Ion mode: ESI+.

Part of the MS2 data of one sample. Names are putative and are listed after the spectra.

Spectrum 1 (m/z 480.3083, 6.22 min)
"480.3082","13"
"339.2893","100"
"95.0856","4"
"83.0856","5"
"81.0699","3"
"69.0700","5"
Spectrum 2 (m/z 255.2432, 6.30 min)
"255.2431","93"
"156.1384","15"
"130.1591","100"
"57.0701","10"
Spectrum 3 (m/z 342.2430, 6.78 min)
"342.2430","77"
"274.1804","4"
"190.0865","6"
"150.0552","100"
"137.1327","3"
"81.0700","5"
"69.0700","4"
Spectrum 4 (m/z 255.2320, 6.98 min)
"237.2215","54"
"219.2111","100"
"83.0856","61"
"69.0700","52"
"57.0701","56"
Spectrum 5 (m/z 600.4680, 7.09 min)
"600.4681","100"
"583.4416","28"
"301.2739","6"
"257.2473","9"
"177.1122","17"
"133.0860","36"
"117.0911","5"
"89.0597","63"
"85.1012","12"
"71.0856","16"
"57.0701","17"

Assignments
1 (480.3083): [M+H]+ of LPE 18:1, C23H46NO7P (rule-based lipid annotation).
Assigned peaks: 480.3082 precursor | 339.2893 C21H39O3+ | 83.0856 C6H11+ | 69.0700 C5H9+
2 (255.2432): C15H31N2O+; most likely C15H30N2O as [M+H]+. No structure assigned. Likely class: Organic carbonic acids and derivatives.
Ranked candidates for C15H30N2O [M+H]+: 1,1-dibutyl-3-cyclohexylurea, CCCCN(CCCC)C(=O)NC1CCCCC1 0.32 | 3-cyclohexyl-1,1-bis(2-methylpropyl)urea, CC(C)CN(CC(C)C)C(=O)NC1CCCCC1 0.17 | something else 0.51
Assigned peaks: 255.2431 precursor | 156.1384 C9H18NO+ | 130.1591 C8H20N+ | 57.0701 C4H9+
3 (342.2430): C22H32NO2+; most likely C22H31NO2 as [M+H]+. No structure assigned.
Ranked candidates for C22H31NO2 [M+H]+: CC(C)=CCCC(C)=CCCC(C)=CCc1cc(C(=O)O)ccc1N (in silico) 0.14 | something else 0.86
Assigned peaks: 342.2430 precursor | 190.0865 C11H12NO2+ | 150.0552 C8H8NO2+ | 81.0700 C6H9+ | 69.0700 C5H9+
4 (255.2320): Ion formula C16H31O2+; adduct and structure open.
Assigned peaks: 237.2215 C16H29O+ | 219.2111 C16H27+ | 83.0856 C6H11+ | 69.0700 C5H9+ | 57.0701 C4H9+
5 (600.4680): [M+NH4]+, C30H62O10, CCCCCCCCCCCCOCCOCCOCCOCCOCCOCCOCCOCCOCCO, Polidocanol [level 2] Branching and double-bond position are not determined by this spectrum. Class: Organooxygen compounds.
Assigned peaks: 600.4681 precursor | 583.4416 C30H63O10+ | 301.2739 C18H37O3+ | 257.2473 C16H33O2+ | 177.1122 C8H17O4+ | 133.0860 C6H13O3+ | 117.0911 C6H13O2+ | 89.0597 C4H9O2+ | 85.1012 C6H13+ | 71.0856 C5H11+ | 57.0701 C4H9+
